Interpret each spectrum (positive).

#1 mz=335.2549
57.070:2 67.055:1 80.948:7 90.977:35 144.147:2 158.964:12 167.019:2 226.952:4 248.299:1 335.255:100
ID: No annotation. Elutes at 7.4 min.

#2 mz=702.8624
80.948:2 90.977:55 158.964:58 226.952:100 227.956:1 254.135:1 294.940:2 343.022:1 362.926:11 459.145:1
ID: Unknown. Elutes at 7.6 min.

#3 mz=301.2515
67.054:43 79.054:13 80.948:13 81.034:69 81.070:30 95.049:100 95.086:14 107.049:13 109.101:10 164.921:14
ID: Ion formula C21H33O+; adduct and structure open. Confidence 0.99. Elutes at 7.6 min.
Fragment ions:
  67.054 C5H7+
  79.054 C6H7+
  81.034 C5H5O+
  81.070 C6H9+
  95.049 C6H7O+
  95.086 C7H11+
  107.049 C7H7O+ (C14H26 lost)
  109.101 C8H13+ (C13H20O lost)
Candidates, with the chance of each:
  2-[(1E,8Z,11Z)-heptadeca-1,8,11-trienyl]furan, CCCCCC=CCC=CCCCCCC=Cc1ccco1 as [M+H]+, p=0.44
  1,4-Epoxy-16-hydroxyheneicos-1,3,12,14-tetraene, CCCCCC(O)C=CC=CCCCCCCCc1ccco1 as [M+H-H2O]+, p=0.09
  something else, p=0.47

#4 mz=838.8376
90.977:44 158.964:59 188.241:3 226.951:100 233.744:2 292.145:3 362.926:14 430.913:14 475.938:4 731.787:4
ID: Not annotated. Elutes at 7.6 min.

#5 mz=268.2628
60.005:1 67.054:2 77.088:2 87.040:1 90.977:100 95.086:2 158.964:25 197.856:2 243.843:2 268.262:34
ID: Unassigned. Elutes at 7.6 min.

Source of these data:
Organism: Homo sapiens
MS platform: Q Exactive
Treatment: stored dry (no buffer)
Method: C18 RP UHPLC positive, Q Exactive
Material: stool
Data set: Neurogerm Core buffer-stored samples.
MassIVE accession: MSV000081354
